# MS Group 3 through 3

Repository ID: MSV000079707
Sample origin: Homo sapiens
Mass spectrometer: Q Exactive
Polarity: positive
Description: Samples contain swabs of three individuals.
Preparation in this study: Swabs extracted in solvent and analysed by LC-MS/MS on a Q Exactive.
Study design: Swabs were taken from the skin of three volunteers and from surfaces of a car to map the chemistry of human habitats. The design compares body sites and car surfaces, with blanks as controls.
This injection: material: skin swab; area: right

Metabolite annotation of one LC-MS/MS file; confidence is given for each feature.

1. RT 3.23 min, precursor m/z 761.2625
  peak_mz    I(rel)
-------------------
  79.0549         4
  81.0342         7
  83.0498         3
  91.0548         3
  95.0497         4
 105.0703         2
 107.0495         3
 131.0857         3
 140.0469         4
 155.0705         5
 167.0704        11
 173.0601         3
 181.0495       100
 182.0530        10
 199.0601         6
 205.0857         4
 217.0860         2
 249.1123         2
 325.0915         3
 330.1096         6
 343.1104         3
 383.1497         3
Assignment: The ion is C37H45O17+. (p = 0.99).
Assigned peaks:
  81.0342 = C5H5O+
  155.0705 = C8H11O3+
  167.0704 = C9H11O3+
  181.0495 = C9H9O4+
  199.0601 = C9H11O5+
  205.0857 = C12H13O3+

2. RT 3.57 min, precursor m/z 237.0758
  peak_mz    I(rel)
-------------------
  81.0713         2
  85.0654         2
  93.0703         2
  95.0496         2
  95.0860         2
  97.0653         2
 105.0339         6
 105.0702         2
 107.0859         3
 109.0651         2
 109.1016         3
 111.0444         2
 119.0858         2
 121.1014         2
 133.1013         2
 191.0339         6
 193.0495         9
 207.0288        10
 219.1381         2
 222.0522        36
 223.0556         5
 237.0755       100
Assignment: C12H13O5+; most likely C12H12O5 as [M+H]+. No structure assigned. (p = 0.96).
Assigned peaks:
  85.0654 = C5H9O+
  93.0703 = C7H9+
  95.0496 = C6H7O+
  97.0653 = C6H9O+
  105.0339 = C7H5O+
  105.0702 = C8H9+
  107.0859 = C8H11+
  109.0651 = C7H9O+
  111.0444 = C6H7O2+
  119.0858 = C9H11+
  121.1014 = C9H13+
  191.0339 = C10H7O4+ loss of C2H6O
  193.0495 = C10H9O4+ loss of C2H4O
  207.0288 = C10H7O5+ loss of C2H6
  222.0522 = C11H10O5+•
  237.0755 = precursor
Chance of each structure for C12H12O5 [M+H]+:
  5,6,7-Trimethoxycoumarin, COc1cc2oc(=O)ccc2c(OC)c1OC 0.14
  something else 0.86

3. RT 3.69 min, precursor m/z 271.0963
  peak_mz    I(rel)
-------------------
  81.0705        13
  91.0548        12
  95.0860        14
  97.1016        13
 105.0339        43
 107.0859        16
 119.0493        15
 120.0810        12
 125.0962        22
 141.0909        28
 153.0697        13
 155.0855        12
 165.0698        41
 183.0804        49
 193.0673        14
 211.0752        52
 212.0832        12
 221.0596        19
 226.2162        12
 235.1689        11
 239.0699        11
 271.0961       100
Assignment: Level 4: C16H15O4+.
Assigned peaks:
  81.0705 = C6H9+
  91.0548 = C7H7+
  105.0339 = C7H5O+
  107.0859 = C8H11+
  119.0493 = C8H7O+
  153.0697 = C12H9+
  155.0855 = C12H11+
  165.0698 = C13H9+
  183.0804 = C13H11O+ loss of C3H4O3
  211.0752 = C14H11O2+ loss of C2H4O2
  212.0832 = C14H12O2+•
  221.0596 = C15H9O2+ loss of CH6O2
  239.0699 = C15H11O3+ loss of CH4O
  271.0961 = precursor

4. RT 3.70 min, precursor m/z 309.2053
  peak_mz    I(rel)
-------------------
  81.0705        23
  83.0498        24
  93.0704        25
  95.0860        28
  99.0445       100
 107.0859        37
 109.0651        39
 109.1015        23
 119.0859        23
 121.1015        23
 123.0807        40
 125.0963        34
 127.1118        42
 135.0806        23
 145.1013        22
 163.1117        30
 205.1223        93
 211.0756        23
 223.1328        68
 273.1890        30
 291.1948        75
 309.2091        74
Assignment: No confident match or formula.

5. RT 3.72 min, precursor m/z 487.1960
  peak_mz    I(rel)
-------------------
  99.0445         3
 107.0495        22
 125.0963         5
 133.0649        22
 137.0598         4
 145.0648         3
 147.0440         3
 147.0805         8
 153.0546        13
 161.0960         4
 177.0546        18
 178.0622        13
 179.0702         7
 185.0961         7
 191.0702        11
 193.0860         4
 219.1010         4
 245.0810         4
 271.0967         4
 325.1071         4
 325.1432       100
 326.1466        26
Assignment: Precursor ion composition C26H31O9+; no structure assigned.
Assigned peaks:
  107.0495 = C7H7O+
  125.0963 = C8H13O+
  133.0649 = C9H9O+
  147.0805 = C10H11O+
  153.0546 = C8H9O3+
  177.0546 = C10H9O3+
  178.0622 = C10H10O3+•
  179.0702 = C10H11O3+
  185.0961 = C13H13O+
  191.0702 = C11H11O3+
  325.1071 = C19H17O5+
  325.1432 = C20H21O4+

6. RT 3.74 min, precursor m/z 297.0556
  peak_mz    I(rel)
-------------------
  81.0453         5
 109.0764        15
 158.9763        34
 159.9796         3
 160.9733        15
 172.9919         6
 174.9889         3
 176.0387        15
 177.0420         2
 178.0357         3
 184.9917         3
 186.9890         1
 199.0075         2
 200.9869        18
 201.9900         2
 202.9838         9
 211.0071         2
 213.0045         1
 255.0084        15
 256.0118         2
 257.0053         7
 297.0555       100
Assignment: C14H14Cl2N2O, seen as [M+H]+; assigned to imazalil, C=CCOC(Cn1ccnc1)c1ccc(Cl)cc1Cl. (p = 1.00).
Assigned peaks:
  81.0453 = C4H5N2+ (piece *Cn1ccnc1)
  109.0764 = C6H9N2+
  158.9763 = C7H5Cl2+
  172.9919 = C8H7Cl2+
  176.0387 = C11H9Cl+•
  184.9917 = C9H7Cl2+
  199.0075 = C10H9Cl2+ loss of C4H6N2O
  200.9869 = C9H7Cl2O+ loss of C5H8N2
  211.0071 = C11H9Cl2+ loss of C3H6N2O
  255.0084 = C11H9Cl2N2O+ loss of C3H6
  297.0555 = precursor
Chance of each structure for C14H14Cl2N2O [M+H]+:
  imazalil, C=CCOC(Cn1ccnc1)c1ccc(Cl)cc1Cl 1.00
  something else 0.00

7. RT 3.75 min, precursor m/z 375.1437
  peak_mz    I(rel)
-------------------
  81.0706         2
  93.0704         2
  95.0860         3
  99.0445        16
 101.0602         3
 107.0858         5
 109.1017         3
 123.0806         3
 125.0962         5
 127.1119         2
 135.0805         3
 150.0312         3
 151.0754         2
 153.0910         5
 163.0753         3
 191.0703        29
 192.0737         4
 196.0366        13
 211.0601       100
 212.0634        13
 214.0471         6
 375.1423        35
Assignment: C20H23O7+; most likely C20H22O7 as [M+H]+. No structure assigned. (p = 0.95).
Assigned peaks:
  99.0445 = C5H7O2+
  107.0858 = C8H11+
  125.0962 = C8H13O+
  153.0910 = C9H13O2+
  191.0703 = C11H11O3+
  196.0366 = C9H8O5+•
  211.0601 = C10H11O5+
  375.1423 = precursor

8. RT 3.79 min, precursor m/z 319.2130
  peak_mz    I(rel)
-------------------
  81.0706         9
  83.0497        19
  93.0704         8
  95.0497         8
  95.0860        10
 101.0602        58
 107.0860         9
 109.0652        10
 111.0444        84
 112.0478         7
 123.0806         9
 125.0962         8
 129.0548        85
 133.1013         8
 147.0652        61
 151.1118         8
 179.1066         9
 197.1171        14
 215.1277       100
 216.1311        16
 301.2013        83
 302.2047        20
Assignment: C16H31O6+; most likely C16H30O6 as [M+H]+. No structure assigned. Likely class: Fatty Acyls. (p = 0.96).
Assigned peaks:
  81.0706 = C6H9+
  83.0497 = C5H7O+
  93.0704 = C7H9+
  95.0497 = C6H7O+
  95.0860 = C7H11+
  101.0602 = C5H9O2+
  107.0860 = C8H11+
  109.0652 = C7H9O+
  111.0444 = C6H7O2+
  125.0962 = C8H13O+
  129.0548 = C6H9O3+
  133.1013 = C10H13+
  147.0652 = C6H11O4+
  151.1118 = C10H15O+
  215.1277 = C11H19O4+
  301.2013 = C16H29O5+ loss of H2O
Chance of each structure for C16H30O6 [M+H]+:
  bis(3-hydroxy-2,2-dimethylpropyl) hexanedioate, CC(C)(CO)COC(=O)CCCCC(=O)OCC(C)(C)CO 0.21
  bis(5-hydroxypentyl) hexanedioate, O=C(CCCCC(=O)OCCCCCO)OCCCCCO 0.05
  something else 0.74

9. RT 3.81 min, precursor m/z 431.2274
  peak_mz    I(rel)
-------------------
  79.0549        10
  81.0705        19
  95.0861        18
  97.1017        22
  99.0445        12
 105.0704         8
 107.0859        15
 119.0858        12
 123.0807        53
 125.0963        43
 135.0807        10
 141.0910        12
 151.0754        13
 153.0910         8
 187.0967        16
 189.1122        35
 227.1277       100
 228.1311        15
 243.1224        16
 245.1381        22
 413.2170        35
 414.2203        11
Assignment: The ion is C21H35O9+. (p = 0.96).
Assigned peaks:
  79.0549 = C6H7+
  81.0705 = C6H9+
  95.0861 = C7H11+
  97.1017 = C7H13+
  99.0445 = C5H7O2+
  105.0704 = C8H9+
  107.0859 = C8H11+
  119.0858 = C9H11+
  125.0963 = C8H13O+
  135.0807 = C9H11O+
  141.0910 = C8H13O2+
  151.0754 = C9H11O2+
  153.0910 = C9H13O2+
  187.0967 = C9H15O4+
  189.1122 = C9H17O4+
  227.1277 = C12H19O4+
  243.1224 = C12H19O5+
  245.1381 = C12H21O5+
  413.2170 = C21H33O8+ loss of H2O

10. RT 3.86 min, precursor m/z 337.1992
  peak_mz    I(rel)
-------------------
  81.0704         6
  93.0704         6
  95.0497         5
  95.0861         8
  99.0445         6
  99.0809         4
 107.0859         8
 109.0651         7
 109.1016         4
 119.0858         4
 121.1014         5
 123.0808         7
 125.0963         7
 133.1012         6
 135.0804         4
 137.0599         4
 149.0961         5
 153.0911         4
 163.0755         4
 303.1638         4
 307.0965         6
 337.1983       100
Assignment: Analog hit: FA 18:3;O2 | [M+H-H2O]+ | delta +43.9898 | +CO2. Ion formula C19H29O5+. The link is tentative.
Assigned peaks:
  81.0704 = C6H9+
  93.0704 = C7H9+
  95.0497 = C6H7O+
  95.0861 = C7H11+
  99.0445 = C5H7O2+
  107.0859 = C8H11+
  109.0651 = C7H9O+
  109.1016 = C8H13+
  119.0858 = C9H11+
  121.1014 = C9H13+
  125.0963 = C8H13O+
  133.1012 = C10H13+
  135.0804 = C9H11O+
  137.0599 = C8H9O2+
  149.0961 = C10H13O+
  153.0911 = C9H13O2+
  163.0755 = C10H11O2+
  337.1983 = precursor

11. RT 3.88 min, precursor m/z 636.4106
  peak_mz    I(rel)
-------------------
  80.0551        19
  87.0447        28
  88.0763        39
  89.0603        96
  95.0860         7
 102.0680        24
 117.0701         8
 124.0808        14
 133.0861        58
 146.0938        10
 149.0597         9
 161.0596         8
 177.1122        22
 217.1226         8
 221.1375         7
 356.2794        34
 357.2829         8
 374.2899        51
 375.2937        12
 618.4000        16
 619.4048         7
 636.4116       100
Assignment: C35H58NO9+ fits the precursor and fragments; [M+H]+ of C35H57NO9. Structure not assigned.
Assigned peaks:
  87.0447 = C4H7O2+
  88.0763 = C4H10NO+
  95.0860 = C7H11+
  117.0701 = C9H9+
  149.0597 = C9H9O2+
  161.0596 = C10H9O2+
  217.1226 = C14H17O2+
  356.2794 = C20H38NO4+
  374.2899 = C20H40NO5+
  618.4000 = C35H56NO8+ loss of H2O
  636.4116 = precursor

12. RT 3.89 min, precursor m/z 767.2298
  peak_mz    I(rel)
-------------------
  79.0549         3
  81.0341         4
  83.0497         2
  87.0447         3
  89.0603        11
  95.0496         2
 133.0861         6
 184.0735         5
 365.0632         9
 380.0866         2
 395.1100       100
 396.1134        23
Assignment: The ion is C40H40NaO14+. (p = 1.00).
Assigned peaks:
  89.0603 = C4H9O2+
  133.0861 = C6H13O3+
  365.0632 = C18H14NaO7+
  395.1100 = C20H20NaO7+

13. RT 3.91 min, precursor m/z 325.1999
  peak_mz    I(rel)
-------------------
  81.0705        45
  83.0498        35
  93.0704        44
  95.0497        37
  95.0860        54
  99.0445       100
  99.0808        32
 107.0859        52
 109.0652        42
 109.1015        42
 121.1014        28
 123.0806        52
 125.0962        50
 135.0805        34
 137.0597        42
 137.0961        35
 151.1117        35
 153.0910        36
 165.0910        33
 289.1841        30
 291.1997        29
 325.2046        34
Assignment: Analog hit: FA 18:3;O2 | [M+H-H2O]+ | delta +31.9898 | +O2. Ion formula C18H29O5+. Treat the relationship as a lead only.
Assigned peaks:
  81.0705 = C6H9+
  83.0498 = C5H7O+
  93.0704 = C7H9+
  95.0497 = C6H7O+
  95.0860 = C7H11+
  99.0445 = C5H7O2+
  107.0859 = C8H11+
  109.0652 = C7H9O+
  109.1015 = C8H13+
  121.1014 = C9H13+
  125.0962 = C8H13O+
  135.0805 = C9H11O+
  137.0597 = C8H9O2+
  137.0961 = C9H13O+
  151.1117 = C10H15O+
  153.0910 = C9H13O2+
  165.0910 = C10H13O2+
  325.2046 = precursor

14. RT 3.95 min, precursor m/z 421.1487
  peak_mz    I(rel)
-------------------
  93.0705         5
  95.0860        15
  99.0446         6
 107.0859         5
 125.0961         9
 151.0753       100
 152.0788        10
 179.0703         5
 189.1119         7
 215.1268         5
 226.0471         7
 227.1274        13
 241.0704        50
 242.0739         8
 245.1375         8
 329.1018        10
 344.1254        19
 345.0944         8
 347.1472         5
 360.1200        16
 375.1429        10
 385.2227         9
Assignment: C21H25O9+; most likely C21H24O9 as [M+H]+. No structure assigned. (p = 0.96).
Assigned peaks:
  93.0705 = C7H9+
  95.0860 = C7H11+
  99.0446 = C5H7O2+
  107.0859 = C8H11+
  125.0961 = C8H13O+
  151.0753 = C9H11O2+
  179.0703 = C10H11O3+
  189.1119 = C9H17O4+
  227.1274 = C12H19O4+
  241.0704 = C11H13O6+
  329.1018 = C18H17O6+ loss of C3H8O3
  344.1254 = C19H20O6+•
  360.1200 = C19H20O7+•
  375.1429 = C20H23O7+ loss of CH2O2
Chance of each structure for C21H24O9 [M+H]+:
  COc1ccc(C2Oc3c(OC)c(OC)c(OC)c(OC)c3C(=O)C2O)cc1OC (in silico) 0.13
  COc1ccc(C2Oc3cc(OC)c(OC)c(O)c3C(=O)C2(OC)OC)cc1OC 0.04
  COc1ccc(C2Oc3c(OC)c(OC)c(OC)c(OC)c3C(=O)C2(O)OC)cc1 0.04
  something else 0.79

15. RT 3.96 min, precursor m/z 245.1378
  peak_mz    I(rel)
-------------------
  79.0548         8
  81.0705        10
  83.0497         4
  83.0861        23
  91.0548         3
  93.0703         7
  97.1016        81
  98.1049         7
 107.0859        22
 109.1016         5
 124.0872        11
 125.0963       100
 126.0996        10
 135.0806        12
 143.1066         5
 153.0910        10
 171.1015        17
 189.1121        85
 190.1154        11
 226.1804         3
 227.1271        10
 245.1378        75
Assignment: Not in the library, but it fragments like Diethyl 2-methyl-3-oxosuccinate (CCOC(=O)C(=O)C(C)C(=O)OCC) offset by +42.0470 = +C3H6. So [M+H]+ of C12H20O5. The formula is firmer than the structure.
Assigned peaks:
  79.0548 = C6H7+
  81.0705 = C6H9+
  83.0861 = C6H11+
  93.0703 = C7H9+
  97.1016 = C7H13+
  107.0859 = C8H11+
  109.1016 = C8H13+
  125.0963 = C8H13O+
  135.0806 = C9H11O+
  153.0910 = C9H13O2+ loss of C3H8O3
  171.1015 = C9H15O3+ loss of C3H6O2
  189.1121 = C9H17O4+ loss of C3H4O
  245.1378 = precursor

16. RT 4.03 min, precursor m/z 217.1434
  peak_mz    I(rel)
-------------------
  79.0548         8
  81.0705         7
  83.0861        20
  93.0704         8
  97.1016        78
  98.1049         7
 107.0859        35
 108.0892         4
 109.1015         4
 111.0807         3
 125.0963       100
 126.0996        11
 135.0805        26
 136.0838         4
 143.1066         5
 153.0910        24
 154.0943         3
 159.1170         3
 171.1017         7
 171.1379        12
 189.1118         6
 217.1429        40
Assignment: The ion is C11H21O4+. (p = 1.00).
Assigned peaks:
  79.0548 = C6H7+
  81.0705 = C6H9+
  83.0861 = C6H11+
  93.0704 = C7H9+
  97.1016 = C7H13+
  107.0859 = C8H11+
  125.0963 = C8H13O+ loss of C3H8O3
  135.0805 = C9H11O+ loss of C2H10O3
  143.1066 = C8H15O2+ loss of C3H6O2
  153.0910 = C9H13O2+ loss of C2H8O2
  171.1017 = C9H15O3+ loss of C2H6O
  171.1379 = C10H19O2+ loss of CH2O2
  189.1118 = C9H17O4+ loss of C2H4
  217.1429 = precursor

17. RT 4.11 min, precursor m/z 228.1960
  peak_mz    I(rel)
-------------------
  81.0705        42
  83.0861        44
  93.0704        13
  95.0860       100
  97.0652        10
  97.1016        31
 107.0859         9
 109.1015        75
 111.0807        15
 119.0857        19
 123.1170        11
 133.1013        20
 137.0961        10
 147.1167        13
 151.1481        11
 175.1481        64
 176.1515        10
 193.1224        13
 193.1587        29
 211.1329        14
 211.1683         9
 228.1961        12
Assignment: The ion is C13H26NO2+. Likely class: Fatty Acyls. (p = 1.00).
Assigned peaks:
  81.0705 = C6H9+
  83.0861 = C6H11+
  93.0704 = C7H9+
  95.0860 = C7H11+
  97.0652 = C6H9O+
  97.1016 = C7H13+
  107.0859 = C8H11+
  109.1015 = C8H13+
  111.0807 = C7H11O+
  119.0857 = C9H11+
  123.1170 = C9H15+
  133.1013 = C10H13+ loss of C3H13NO2
  147.1167 = C11H15+ loss of C2H11NO2
  151.1481 = C11H19+ loss of C2H7NO2
  175.1481 = C13H19+ loss of 2 H2O + NH3
  193.1587 = C13H21O+ loss of H2O + NH3
  228.1961 = precursor

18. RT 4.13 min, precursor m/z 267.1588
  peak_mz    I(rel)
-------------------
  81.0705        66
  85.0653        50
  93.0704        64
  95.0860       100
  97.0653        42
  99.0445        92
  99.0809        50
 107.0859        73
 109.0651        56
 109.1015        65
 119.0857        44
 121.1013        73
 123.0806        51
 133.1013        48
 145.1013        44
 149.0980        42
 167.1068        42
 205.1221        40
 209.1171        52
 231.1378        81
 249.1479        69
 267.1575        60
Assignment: Unknown.

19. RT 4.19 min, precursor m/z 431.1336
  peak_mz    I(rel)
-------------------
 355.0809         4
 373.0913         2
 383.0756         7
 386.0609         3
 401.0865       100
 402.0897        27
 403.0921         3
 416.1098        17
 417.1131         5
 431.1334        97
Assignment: C22H23O9+; most likely C22H22O9 as [M+H]+. No structure assigned. (p = 0.99).
Assigned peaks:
  383.0756 = C20H15O8+ loss of C2H8O
  401.0865 = C20H17O9+ loss of C2H6
  416.1098 = C21H20O9+•
  431.1334 = precursor
Chance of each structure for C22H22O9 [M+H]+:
  COc1ccc2c(c1OC)COc1c-2oc2c(OC)c(OC)c(OC)c(OC)c2c1=O 0.25
  COc1cc2c(cc1OC)-c1oc3c(OC)c(OC)c(OC)c(OC)c3c(=O)c1OC2 0.07
  something else 0.68

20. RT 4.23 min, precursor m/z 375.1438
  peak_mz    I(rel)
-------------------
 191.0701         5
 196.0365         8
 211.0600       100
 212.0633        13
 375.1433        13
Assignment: C20H23O7+; most likely C20H22O7 as [M+H]+. No structure assigned. (p = 0.98).
Assigned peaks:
  191.0701 = C11H11O3+
  211.0600 = C10H11O5+
  375.1433 = precursor
